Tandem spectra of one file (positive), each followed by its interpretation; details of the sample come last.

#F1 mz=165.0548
x=109.0649 y=0.043 = C7H9O+;
x=119.0492 y=0.133 = C8H7O+;
x=120.0805 y=0.047;
x=123.0440 y=0.297 = C7H7O2+;
x=123.8696 y=0.035;
x=137.0597 y=1.000 = C8H9O2+;
x=142.9668 y=0.162;
x=160.9159 y=0.030;
x=165.0547 y=0.735 = C9H9O3+ (precursor)
ID: Ion formula C9H9O3+; adduct and structure open. Estimated probability 0.97. RT 1.1 min.

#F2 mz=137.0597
x=56.9652 y=0.055;
x=68.9977 y=0.058 = C3HO2+;
x=81.0701 y=0.162 = C6H9+;
x=84.9593 y=0.030;
x=91.0544 y=0.152 = C7H7+;
x=96.0443 y=0.032;
x=109.0648 y=0.279 = C7H9O+;
x=114.9711 y=0.060;
x=119.0492 y=0.060 = C8H7O+;
x=137.0597 y=1.000 = C8H9O2+ (precursor)
ID: Ion formula C8H9O2+; adduct and structure open. May be an in-source fragment. Estimated probability 1.00. RT 1.2 min.

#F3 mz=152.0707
x=50.9584 y=0.045;
x=51.0053 y=0.038;
x=55.9467 y=0.047;
x=79.0544 y=0.121 = C6H7+;
x=80.0499 y=0.077 = C5H6N+;
x=90.9177 y=0.051;
x=106.0654 y=0.457 = C7H8N+;
x=108.0444 y=1.000 = C6H6NO+;
x=111.9684 y=0.061;
x=134.0597 y=0.420 = C8H8NO+;
x=147.8471 y=0.051;
x=152.0706 y=0.231 = C8H10NO2+ (precursor)
ID: Ion formula C8H10NO2+; adduct and structure open. Estimated probability 1.00. RT 1.3 min.

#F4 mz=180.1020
x=91.1135 y=0.053;
x=106.0651 y=0.120 = C7H8N+;
x=108.0444 y=0.561 = C6H6NO+;
x=111.9295 y=0.051;
x=113.8624 y=0.054;
x=120.0809 y=1.000 = C8H10N+;
x=134.0600 y=0.211 = C8H8NO+;
x=152.0706 y=0.304 = C8H10NO2+;
x=174.9855 y=0.062
ID: Likely formula C10H13NO2 ([M+H]+, ion C10H14NO2+). Estimated probability 0.97. RT 1.3 min.
Ranked candidates for C10H13NO2 [M+H]+: N-[4-(2-hydroxyethyl)phenyl]acetamide, CC(=O)Nc1ccc(CCO)cc1: 6% | Methyl l-phenylalaninate, COC(=O)C(N)Cc1ccccc1: 4% | other: 90%

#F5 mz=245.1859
x=56.9654 y=0.043;
x=66.9262 y=0.046;
x=86.0965 y=1.000 = C5H12N+;
x=210.0450 y=0.060;
x=220.0292 y=0.082;
x=234.1110 y=0.055;
x=236.0230 y=0.103;
x=238.0379 y=0.251
ID: Likely formula C12H24N2O3 ([M+H]+, ion C12H25N2O3+). Likely class: Carboxylic acids and derivatives. Estimated probability 0.96. RT 1.6 min.
Ranked candidates for C12H24N2O3 [M+H]+: Isoleucylisoleucine, CCC(C)C(N)C(=O)NC(C(=O)O)C(C)CC: 8% | H-Leu-Ile-OH, CCC(C)C(NC(=O)C(N)CC(C)C)C(=O)O: 5% | Leucylleucine, CC(C)CC(N)C(=O)NC(CC(C)C)C(=O)O: 5% | H-Ile-Leu-OH, CCC(C)C(N)C(=O)NC(CC(C)C)C(=O)O: 4% | other: 78%

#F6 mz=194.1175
x=57.9547 y=0.014;
x=58.0656 y=0.197 = C3H8N+;
x=125.9743 y=0.016;
x=135.0440 y=0.640 = C8H7O2+;
x=136.0478 y=0.018;
x=194.1176 y=1.000 = C11H16NO2+ (precursor)
ID: Likely formula C11H15NO2 ([M+H]+, ion C11H16NO2+). Estimated probability 0.91. RT 1.6 min.
Ranked candidates for C11H15NO2 [M+H]+: 1,3-Benzodioxolylbutanamine, CCC(N)Cc1ccc2c(c1)OCO2: 22% | 3-[[ethyl(methyl)amino]methyl]benzoic acid, CCN(C)Cc1cccc(C(=O)O)c1: 5% | other: 73%

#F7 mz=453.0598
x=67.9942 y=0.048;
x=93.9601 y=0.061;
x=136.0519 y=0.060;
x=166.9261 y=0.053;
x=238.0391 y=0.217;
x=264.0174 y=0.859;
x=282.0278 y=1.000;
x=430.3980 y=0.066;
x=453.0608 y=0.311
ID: No confident match or formula. RT 1.6 min.

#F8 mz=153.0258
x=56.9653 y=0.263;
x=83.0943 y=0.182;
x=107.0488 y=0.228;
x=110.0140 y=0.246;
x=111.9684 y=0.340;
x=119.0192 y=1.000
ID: No confident match or formula. RT 1.7 min.

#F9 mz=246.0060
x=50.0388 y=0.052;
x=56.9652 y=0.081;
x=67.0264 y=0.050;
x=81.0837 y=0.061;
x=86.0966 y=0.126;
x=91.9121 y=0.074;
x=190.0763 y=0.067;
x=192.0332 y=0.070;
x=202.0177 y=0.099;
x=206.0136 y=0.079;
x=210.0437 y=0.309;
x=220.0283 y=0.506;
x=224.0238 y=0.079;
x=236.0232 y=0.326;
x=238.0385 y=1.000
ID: Not annotated. RT 1.7 min.

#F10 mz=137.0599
x=56.0623 y=0.036;
x=58.9534 y=0.039;
x=67.0546 y=0.055 = C5H7+;
x=91.0543 y=0.847 = C7H7+;
x=92.0581 y=0.041;
x=94.0409 y=0.046;
x=109.0648 y=0.067 = C7H9O+;
x=114.9711 y=0.087;
x=119.0489 y=0.537 = C8H7O+;
x=122.0356 y=0.053;
x=137.0598 y=1.000 = C8H9O2+ (precursor)
ID: Likely formula C8H8O2 ([M+H]+, ion C8H9O2+). Estimated probability 0.97. RT 2.1 min.
Ranked candidates for C8H8O2 [M+H]+: Phenylacetic acid, O=C(O)Cc1ccccc1: 40% | 2'-Hydroxyacetophenone, CC(=O)c1ccccc1O: 5% | 3,4-Dihydroxystyrene, C=Cc1ccc(O)c(O)c1: 4% | other: 51%

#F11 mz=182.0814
x=66.9396 y=0.053;
x=71.0209 y=0.054;
x=91.0543 y=0.065 = C7H7+;
x=119.0493 y=0.110 = C8H7O+;
x=122.0600 y=0.103;
x=123.0440 y=0.459 = C7H7O2+;
x=136.0757 y=1.000 = C8H10NO+;
x=138.0935 y=0.060;
x=147.0445 y=0.104 = C9H7O2+;
x=154.0870 y=0.067;
x=164.0711 y=0.228;
x=165.0549 y=0.411 = C9H9O3+;
x=182.0813 y=0.865 = C9H12NO3+ (precursor)
ID: Neutral formula C9H11NO3 ([M+H]+); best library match Tyrosine, SMILES NC(Cc1ccc(O)cc1)C(=O)O. RT 2.2 min.

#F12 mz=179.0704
x=56.8903 y=0.019;
x=91.0544 y=0.021 = C7H7+;
x=105.0693 y=0.030 = C8H9+;
x=119.0492 y=0.039 = C8H7O+;
x=122.9483 y=0.025;
x=123.0440 y=0.304 = C7H7O2+;
x=133.0647 y=0.029 = C9H9O+;
x=151.0751 y=0.107 = C9H11O2+;
x=161.0596 y=0.124 = C10H9O2+;
x=179.0702 y=1.000 = C10H11O3+ (precursor)
ID: Likely formula C10H10O3 ([M+H]+, ion C10H11O3+). Estimated probability 0.93. RT 2.2 min.
Ranked candidates for C10H10O3 [M+H]+: 5,6-dihydroxy-2-methyl-2,3-dihydroinden-1-one, CC1Cc2cc(O)c(O)cc2C1=O: 18% | 3-(3,4-dihydroxyphenyl)-2-methylprop-2-enal, CC(C=O)=Cc1ccc(O)c(O)c1: 4% | 6,7-dihydroxy-3,4-dihydro-2H-naphthalen-1-one, O=C1CCCc2cc(O)c(O)cc21: 3% | other: 75%

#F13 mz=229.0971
x=70.0654 y=0.088 = C4H8N+;
x=86.0962 y=0.067;
x=87.1224 y=0.050;
x=110.9951 y=0.057;
x=115.9870 y=0.054;
x=183.0918 y=0.973 = C12H11N2+;
x=229.0973 y=1.000 = C13H13N2O2+ (precursor)
ID: Best ion formula, uncertain: C13H13N2O2+. Estimated probability 0.76. RT 2.3 min.
Ranked candidates for C13H12N2O2 [M+H]+: CC1=NC(C(=O)O)Cc2c1[nH]c1ccccc21: 32% | other: 68%

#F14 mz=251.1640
x=81.0701 y=0.296 = C6H9+;
x=93.0699 y=0.225 = C7H9+;
x=95.0489 y=0.108 = C6H7O+;
x=95.0855 y=0.297 = C7H11+;
x=105.0699 y=0.190 = C8H9+;
x=107.0855 y=0.391 = C8H11+;
x=109.0648 y=0.448 = C7H9O+;
x=109.1011 y=0.128 = C8H13+;
x=119.0856 y=0.152 = C9H11+;
x=121.1008 y=0.112 = C9H13+;
x=131.0853 y=0.136 = C10H11+;
x=133.1009 y=0.167 = C10H13+;
x=135.0800 y=0.157 = C9H11O+;
x=145.1013 y=0.147 = C11H13+;
x=147.1164 y=0.141 = C11H15+;
x=149.0958 y=0.161 = C10H13O+;
x=163.1480 y=0.163 = C12H19+;
x=173.1325 y=0.236 = C13H17+;
x=175.1115 y=0.160 = C12H15O+;
x=179.1057 y=0.096 = C11H15O2+;
x=187.1483 y=0.167 = C14H19+;
x=191.1430 y=0.309 = C13H19O+;
x=193.1224 y=0.136 = C12H17O2+;
x=205.1585 y=0.235 = C14H21O+;
x=207.1384 y=0.240 = C13H19O2+;
x=215.1423 y=0.167 = C15H19O+;
x=233.1534 y=0.318 = C15H21O2+;
x=251.1637 y=1.000 = C15H23O3+ (precursor)
ID: Ion formula C15H23O3+; adduct and structure open. Estimated probability 1.00. RT 2.3 min.

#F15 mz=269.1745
x=81.0700 y=0.316 = C6H9+;
x=93.0699 y=0.287 = C7H9+;
x=95.0855 y=0.339 = C7H11+;
x=105.0698 y=0.155 = C8H9+;
x=107.0855 y=0.331 = C8H11+;
x=109.1012 y=0.237 = C8H13+;
x=119.0855 y=0.152 = C9H11+;
x=121.1012 y=0.126 = C9H13+;
x=123.0803 y=0.132 = C8H11O+;
x=133.1010 y=0.340 = C10H13+;
x=135.0803 y=0.427 = C9H11O+;
x=145.1011 y=0.149 = C11H13+;
x=147.1167 y=0.210 = C11H15+;
x=149.0960 y=0.142 = C10H13O+;
x=149.1324 y=0.135 = C11H17+;
x=151.1117 y=0.305 = C10H15O+;
x=163.1481 y=0.162 = C12H19+;
x=173.1323 y=0.289 = C13H17+;
x=175.1118 y=0.222 = C12H15O+;
x=179.1065 y=0.454 = C11H15O2+;
x=187.1480 y=0.227 = C14H19+;
x=191.1429 y=0.417 = C13H19O+;
x=193.1222 y=0.253 = C12H17O2+;
x=205.1586 y=0.180 = C14H21O+;
x=215.1431 y=0.278 = C15H19O+;
x=233.1535 y=0.620 = C15H21O2+;
x=251.1640 y=0.307 = C15H23O3+;
x=269.1743 y=1.000 = C15H25O4+ (precursor)
ID: Likely formula C15H24O4 ([M+H]+, ion C15H25O4+). Estimated probability 0.89. RT 2.4 min.
Ranked candidates for C15H24O4 [M+H]+: Deoxydihydro-artemisinin, CC1CCC2C(C)C(O)OC3OC4(C)CCC1C32O4: 10% | CC1CCC2C(C)COC3OC4(C)CCC1C32OO4: 3% | other: 87%

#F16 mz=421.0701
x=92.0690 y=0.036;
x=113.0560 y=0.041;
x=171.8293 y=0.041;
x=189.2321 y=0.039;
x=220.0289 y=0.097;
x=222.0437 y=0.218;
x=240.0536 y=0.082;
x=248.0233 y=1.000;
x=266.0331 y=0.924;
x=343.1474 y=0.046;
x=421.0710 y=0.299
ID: No annotation. RT 2.4 min.

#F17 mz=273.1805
x=80.0496 y=0.009 = C5H6N+;
x=81.0336 y=0.014 = C5H5O+;
x=81.0448 y=0.010 = C4H5N2+;
x=83.0856 y=0.010 = C6H11+;
x=93.0700 y=0.009 = C7H9+;
x=99.0549 y=0.015 = C4H7N2O+;
x=127.8512 y=0.008;
x=147.1180 y=0.011;
x=150.1278 y=0.011 = C10H16N+;
x=182.1540 y=0.014 = C11H20NO+;
x=184.1339 y=0.013 = C10H18NO2+;
x=191.1549 y=0.008 = C12H19N2+;
x=192.1386 y=0.012 = C12H18NO+;
x=193.1222 y=0.034 = C12H17O2+;
x=202.0608 y=0.016;
x=209.1071 y=0.020;
x=210.1489 y=0.057 = C12H20NO2+;
x=211.1326 y=0.052 = C12H19O3+;
x=219.1489 y=0.118 = C13H19N2O+;
x=237.1602 y=0.066 = C13H21N2O2+;
x=246.0507 y=0.018;
x=255.1123 y=0.019;
x=255.1700 y=0.154 = C13H23N2O3+;
x=273.1805 y=1.000 = C13H25N2O4+ (precursor)
ID: Likely formula C13H24N2O4 ([M+H]+, ion C13H25N2O4+). Estimated probability 0.88. RT 2.4 min.

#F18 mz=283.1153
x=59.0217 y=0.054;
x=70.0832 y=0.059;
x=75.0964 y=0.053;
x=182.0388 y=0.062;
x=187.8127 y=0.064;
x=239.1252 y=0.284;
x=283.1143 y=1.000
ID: No confident match or formula. RT 2.4 min.

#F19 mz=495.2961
x=56.0500 y=0.073 = C3H6N+;
x=58.0655 y=0.053 = C3H8N+;
x=72.0810 y=0.050 = C4H10N+;
x=84.0809 y=0.226 = C5H10N+;
x=98.0963 y=0.105 = C6H12N+;
x=100.0756 y=0.338 = C5H10NO+;
x=110.0965 y=0.051 = C7H12N+;
x=112.1120 y=0.366 = C7H14N+;
x=113.0709 y=0.070 = C5H9N2O+;
x=129.1385 y=0.115 = C7H17N2+;
x=155.1179 y=0.287 = C8H15N2O+;
x=169.1338 y=0.037 = C9H17N2O+;
x=171.1488 y=0.041 = C9H19N2O+;
x=212.1757 y=0.040 = C11H22N3O+;
x=213.0909 y=0.076 = C14H13O2+;
x=225.0911 y=0.147 = C15H13O2+;
x=253.0858 y=0.073 = C16H13O3+;
x=271.0966 y=0.085 = C16H15O4+;
x=324.1604 y=0.040 = C20H22NO3+;
x=350.1749 y=0.059 = C22H24NO3+;
x=367.2029 y=0.033 = C22H27N2O3+;
x=368.1851 y=0.032 = C22H26NO4+;
x=421.2140 y=0.078 = C25H29N2O4+;
x=452.2538 y=0.112 = C26H34N3O4+;
x=466.2698 y=0.249 = C27H36N3O4+;
x=467.2732 y=0.032;
x=478.2686 y=0.081 = C28H36N3O4+;
x=495.2963 y=1.000 = C28H39N4O4+ (precursor)
ID: Likely formula C28H38N4O4 ([M+H]+, ion C28H39N4O4+). Estimated probability 0.99. RT 2.5 min.
Ranked candidates for C28H38N4O4 [M+H]+: O=C1CC2NCCCNCCCCN(CCCN1)C(=O)CCc1ccc(O)c(c1)Oc1ccc2cc1 (in silico): 18% | other: 82%

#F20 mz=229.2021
x=70.0654 y=0.040 = C4H8N+;
x=112.1119 y=0.045 = C7H14N+;
x=113.0708 y=0.146 = C5H9N2O+;
x=155.1178 y=0.694 = C8H15N2O+;
x=156.1209 y=0.018;
x=172.1445 y=0.043 = C8H18N3O+;
x=212.1758 y=0.156 = C11H22N3O+;
x=229.2022 y=1.000 = C11H25N4O+ (precursor)
ID: Likely formula C11H24N4O ([M+H]+, ion C11H25N4O+). Estimated probability 0.92. RT 2.5 min.
Ranked candidates for C11H24N4O [M+H]+: NCCCNCCCCN1CCCNC1=O (in silico): 15% | N-(3-aminopropyl)-N'-(3-isocyanatopropyl)butane-1,4-diamine, NCCCNCCCCNCCCN=C=O: 3% | other: 82%

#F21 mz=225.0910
x=80.0062 y=0.018;
x=84.0809 y=0.029;
x=103.0542 y=0.103 = C8H7+;
x=104.0622 y=0.079 = C8H8+•;
x=107.0493 y=0.037 = C7H7O+;
x=111.0972 y=0.019;
x=131.0492 y=0.262 = C9H7O+;
x=141.0698 y=0.026 = C11H9+;
x=154.0779 y=0.026;
x=178.0776 y=0.071 = C14H10+•;
x=179.0853 y=0.105 = C14H11+;
x=182.0727 y=0.141 = C13H10O+•;
x=197.0603 y=0.046 = C13H9O2+;
x=197.0959 y=0.120 = C14H13O+;
x=207.0797 y=0.095 = C15H11O+;
x=210.0675 y=0.095 = C14H10O2+•;
x=210.1225 y=0.017;
x=225.0909 y=1.000 = C15H13O2+ (precursor)
ID: Precursor ion composition C15H13O2+; no structure assigned. RT 2.5 min.

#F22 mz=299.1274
x=123.0440 y=1.000 = C7H7O2+;
x=133.0646 y=0.052 = C9H9O+;
x=137.0597 y=0.111 = C8H9O2+;
x=149.0596 y=0.267 = C9H9O2+;
x=151.0752 y=0.075 = C9H11O2+;
x=161.0600 y=0.020;
x=163.0753 y=0.127 = C10H11O2+;
x=175.0753 y=0.404 = C11H11O2+;
x=189.0910 y=0.050 = C12H13O2+;
x=299.1271 y=0.924 = C18H19O4+ (precursor)
ID: Ion formula C18H19O4+; adduct and structure open. Estimated probability 1.00. RT 2.5 min.

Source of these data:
Organism or sample type: Mus musculus
Instrument: Q Exactive
Sample metadata: social defeat: SHC; time: day 48; latitude and longitude as deposited: 40.10 N, 107.25 W; setting: chronic disruption of rhythms; treatment: vehicle (borate-buffered saline); strain: C57BL/6N; material: feces; method: C18 reverse phase, positive mode, Q Exactive
Study: ONR Primary - Stool
Accession: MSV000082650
